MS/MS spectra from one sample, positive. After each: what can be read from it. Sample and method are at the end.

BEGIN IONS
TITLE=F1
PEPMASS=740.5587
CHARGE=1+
55.0552 40 C4H7+
57.0707 16
60.0817 58 C3H10N+
67.0551 69 C5H7+
69.0708 43 C5H9+
71.0739 37
79.0551 46 C6H7+
81.0707 62 C6H9+
83.0865 28
86.0972 304 C5H12N+
91.0550 31
93.0706 58 C7H9+
95.0863 50 C7H11+
97.1016 16
98.9848 29
104.1077 21
107.0862 25
109.1019 17
121.1016 26
125.0002 188 C2H6O4P+
135.1170 13
184.0341 11
184.0737 999 C5H15NO4P+
301.7997 26
311.2581 17
339.2908 42 C21H39O3+
599.5048 183
740.5582 19 precursor
END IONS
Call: Lipid: PC O-34:4 (C42H78NO7P, [M+H]+). RT = 306 s Collision energy 40.

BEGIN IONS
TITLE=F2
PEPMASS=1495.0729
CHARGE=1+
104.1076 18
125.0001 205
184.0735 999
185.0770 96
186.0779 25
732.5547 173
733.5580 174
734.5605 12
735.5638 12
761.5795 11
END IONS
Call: No confident match or formula. RT = 306 s Collision energy 40.

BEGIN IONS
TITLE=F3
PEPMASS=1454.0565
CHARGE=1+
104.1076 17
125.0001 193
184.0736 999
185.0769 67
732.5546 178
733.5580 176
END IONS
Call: No confident match or formula. RT = 306 s Collision energy 40.

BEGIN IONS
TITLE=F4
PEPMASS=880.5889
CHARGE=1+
67.0550 224 C5H7+
69.0708 106 C5H9+
71.0864 101 C5H11+
79.0551 68 C6H7+
81.0707 228 C6H9+
83.0862 67 C6H11+
85.1018 49 C6H13+
91.0553 35
93.0708 74 C7H9+
95.0863 208 C7H11+
97.1018 55 C7H13+
105.0712 13
107.0863 34
109.1018 74 C8H13+
111.0813 11
111.1177 12
119.0864 17
121.1022 31
123.1174 22
135.1174 17
150.8764 11
339.2898 22
341.3063 25
603.5359 999
END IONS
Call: Level 3: PI 36:2 | C45H83O13P | [M+NH4]+. RT = 307 s Collision energy 40.

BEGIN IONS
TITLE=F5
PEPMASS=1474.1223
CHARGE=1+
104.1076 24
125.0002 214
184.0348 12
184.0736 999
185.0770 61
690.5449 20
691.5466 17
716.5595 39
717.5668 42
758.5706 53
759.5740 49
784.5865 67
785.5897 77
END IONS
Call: Not annotated. RT = 312 s Collision energy 40.

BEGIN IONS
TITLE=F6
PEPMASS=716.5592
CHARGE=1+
60.0817 63 C3H10N+
71.0738 32
86.0972 301 C5H12N+
98.9849 30
104.1076 25
125.0002 205 C2H6O4P+
184.0736 999 C5H15NO4P+
184.1130 12
716.5610 21 precursor
END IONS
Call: Level 3: PC O-32:2 | C40H78NO7P | [M+H]+. RT = 309 s Collision energy 40.

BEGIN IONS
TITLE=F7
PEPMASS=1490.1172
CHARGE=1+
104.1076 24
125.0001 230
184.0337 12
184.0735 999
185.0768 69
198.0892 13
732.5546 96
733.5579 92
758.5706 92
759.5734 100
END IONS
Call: Unknown. RT = 308 s Collision energy 40.

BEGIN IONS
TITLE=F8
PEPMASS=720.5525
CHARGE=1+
60.0817 58 C3H10N+
71.0738 26
86.0972 257 C5H12N+
98.9849 23
104.1075 18
125.0002 185 C2H6O4P+
184.0736 999 C5H15NO4P+
184.1131 13
720.5557 20 precursor
END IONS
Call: Fragments are those of a phosphatidylcholine. Mass fits PC 31:0, C39H78NO8P, as [M+H]+. Only the total of carbons and double bonds is known. RT = 305 s Collision energy 40.

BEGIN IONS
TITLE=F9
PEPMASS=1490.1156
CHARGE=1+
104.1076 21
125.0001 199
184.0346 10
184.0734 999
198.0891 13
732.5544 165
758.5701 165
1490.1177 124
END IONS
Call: Not annotated. RT = 312 s Collision energy 40.

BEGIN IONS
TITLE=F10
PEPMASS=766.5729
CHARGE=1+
60.0817 64 C3H10N+
67.0552 12
71.0738 39
81.0707 13
86.0972 305 C5H12N+
95.0861 11
98.9848 32
104.1076 18
125.0002 205 C2H6O4P+
184.0345 11
184.0736 999 C5H15NO4P+
625.5187 21
766.5747 12 precursor
END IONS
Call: Level 3: PC O-36:5 | C44H80NO7P | [M+H]+. RT = 311 s Collision energy 40.

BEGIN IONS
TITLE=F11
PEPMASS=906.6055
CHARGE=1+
65.0395 13
67.0551 252 C5H7+
69.0707 137 C5H9+
69.9476 31
69.9525 14
71.0865 24
79.0550 94 C6H7+
81.0707 243 C6H9+
83.0863 97 C6H11+
85.1021 16
91.0549 54 C7H7+
93.0705 95 C7H9+
95.0862 218 C7H11+
97.1019 56 C7H13+
98.9852 14
99.0815 13
105.0706 20
107.0861 43 C8H11+
109.1017 80 C8H13+
111.1176 17
119.0865 16
121.1015 48 C9H13+
123.1177 24
133.1015 16
135.1172 43 C10H15+
339.2910 23
365.3054 15
629.5512 999
END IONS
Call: Lipid: PI 38:3 (C47H85O13P, [M+NH4]+). Only the total of carbons and double bonds is known. RT = 311 s Collision energy 40.

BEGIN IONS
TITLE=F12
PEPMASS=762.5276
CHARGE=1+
55.0552 142 C4H7+
57.0708 221 C4H9+
67.0552 174 C5H7+
69.0708 148 C5H9+
71.0864 145 C5H11+
79.0550 69 C6H7+
81.0708 207 C6H9+
83.0864 113 C6H11+
85.1021 62 C6H13+
86.0972 58
88.0401 56 C3H6NO2+
93.0707 81 C7H9+
95.0863 173 C7H11+
97.1019 63 C7H13+
98.9849 35
107.0862 37
109.1017 60 C8H13+
111.0811 38
121.1016 89 C9H13+
123.1174 33
125.0004 32
135.1171 53 C10H15+
184.0737 135
185.0775 54
186.0783 66 C8H12NO4+
324.2538 47
341.3056 121
577.5206 999
END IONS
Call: phosphatidylserine; PS 34:1; C40H76NO10P; [M+H]+. RT = 308 s Collision energy 40.

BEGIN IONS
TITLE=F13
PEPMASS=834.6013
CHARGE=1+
60.0817 64 C3H10N+
71.0739 33
86.0972 314 C5H12N+
98.9849 33
104.1076 20
125.0003 214 C2H6O4P+
184.0343 10
184.0737 999 C5H15NO4P+
184.1035 10
END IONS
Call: PC 40:6, C48H84NO8P, [M+H]+; phosphatidylcholine by its class-specific fragments. RT = 308 s Collision energy 40.

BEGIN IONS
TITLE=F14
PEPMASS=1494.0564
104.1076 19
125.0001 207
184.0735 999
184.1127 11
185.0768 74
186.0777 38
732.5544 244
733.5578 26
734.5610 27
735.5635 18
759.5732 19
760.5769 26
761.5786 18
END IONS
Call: Unknown. RT = 307 s Collision energy 40.

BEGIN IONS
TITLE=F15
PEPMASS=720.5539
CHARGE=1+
60.0817 65 C3H10N+
71.0738 32
86.0972 296 C5H12N+
98.9848 28
104.1076 22
125.0002 203 C2H6O4P+
184.0736 999 C5H15NO4P+
720.5554 23 precursor
END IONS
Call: [M+H]+ of PC 31:0, C39H78NO8P (rule-based lipid annotation). Sum composition; the individual chains are not resolved. RT = 309 s Collision energy 40.

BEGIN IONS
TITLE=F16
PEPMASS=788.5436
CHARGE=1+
55.0552 247 C4H7+
57.0708 70 C4H9+
67.0550 255 C5H7+
69.0708 301 C5H9+
71.0863 39
79.0551 102 C6H7+
81.0707 255 C6H9+
83.0863 173 C6H11+
85.1021 19
88.0402 52 C3H6NO2+
93.0706 111 C7H9+
95.0863 241 C7H11+
97.1019 132 C7H13+
98.9848 27
107.0862 78 C8H11+
109.1018 102 C8H13+
111.1175 36
121.1016 111 C9H13+
123.1171 34
135.1172 77 C10H15+
149.1329 35
155.0101 20
247.2424 16
265.2529 55
301.7908 40
339.2903 59 C21H39O3+
352.2853 73
603.5360 999
END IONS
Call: phosphatidylserine; PS 36:2; C42H78NO10P; [M+H]+. RT = 307 s Collision energy 40.

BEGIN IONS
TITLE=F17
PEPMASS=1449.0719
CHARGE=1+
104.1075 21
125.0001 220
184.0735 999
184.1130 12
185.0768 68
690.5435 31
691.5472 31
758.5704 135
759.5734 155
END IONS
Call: Not annotated. RT = 311 s Collision energy 40.

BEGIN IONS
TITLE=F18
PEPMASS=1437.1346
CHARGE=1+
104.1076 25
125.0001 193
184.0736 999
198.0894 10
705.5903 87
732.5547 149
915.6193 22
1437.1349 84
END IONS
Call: No confident match or formula. RT = 305 s Collision energy 40.

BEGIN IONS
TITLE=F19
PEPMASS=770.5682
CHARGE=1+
60.0817 68 C3H10N+
71.0738 32
86.0972 306 C5H12N+
98.9849 29
104.1076 20
125.0002 208 C2H6O4P+
184.0736 999 C5H15NO4P+
770.5676 15 precursor
END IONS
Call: Composition C43H81NO8P+; not identified further. RT = 310 s Collision energy 40.

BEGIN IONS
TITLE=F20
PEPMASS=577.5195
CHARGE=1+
55.0552 268 C4H7+
57.0708 428 C4H9+
67.0551 320 C5H7+
69.0708 284 C5H9+
71.0864 276 C5H11+
79.0550 109 C6H7+
81.0707 377 C6H9+
83.0863 225 C6H11+
85.1020 140 C6H13+
93.0706 116 C7H9+
95.0863 357 C7H11+
97.1019 148 C7H13+
107.0861 67 C8H11+
109.1017 149 C8H13+
111.0811 53 C7H11O+
111.1173 42 C8H15+
121.1016 142 C9H13+
123.1172 72 C9H15+
135.1171 89 C10H15+
137.1328 34 C10H17+
149.1325 35 C11H17+
219.2111 42 C16H27+
237.2220 46 C16H29O+
239.2377 29 C16H31O+
265.2525 39
267.2688 34
341.3058 130
577.5201 999 precursor
END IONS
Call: Composition C37H69O4+; not identified further. RT = 307 s Collision energy 40.

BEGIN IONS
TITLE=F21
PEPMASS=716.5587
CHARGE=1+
60.0817 59 C3H10N+
71.0739 28
86.0972 274 C5H12N+
98.9848 26
104.1076 22
125.0002 186 C2H6O4P+
184.0737 999 C5H15NO4P+
716.5606 24 precursor
END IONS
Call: Lipid: PC O-32:2 (C40H78NO7P, [M+H]+). RT = 305 s Collision energy 40.

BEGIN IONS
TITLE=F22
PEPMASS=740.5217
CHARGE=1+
55.0552 52 C4H7+
57.0708 25
60.0817 53 C3H10N+
67.0551 91 C5H7+
69.0708 62 C5H9+
71.0738 31
79.0550 74 C6H7+
81.0707 87 C6H9+
83.0864 37
86.0972 290 C5H12N+
91.0550 40
93.0706 89 C7H9+
95.0863 76 C7H11+
97.0654 11
97.1018 19
98.9849 28
104.1077 19
105.0704 16
107.0861 38
109.1019 23
121.1017 38
125.0003 191 C2H6O4P+
131.0859 12
135.1172 22
184.0737 999 C5H15NO4P+
311.2587 47
339.2898 62
599.5047 281
END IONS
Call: Composition C41H75NO8P+; not identified further. RT = 307 s Collision energy 40.

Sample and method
Organism or sample type: Homo sapiens; Rickettsia parkeri
Instrument: Thermo Q Exactive HF hybrid Orbitrap
Strain: A549
Treatment: Rickettsia parkeri infection
Time: 4 days
Material: A549 cells
Dataset: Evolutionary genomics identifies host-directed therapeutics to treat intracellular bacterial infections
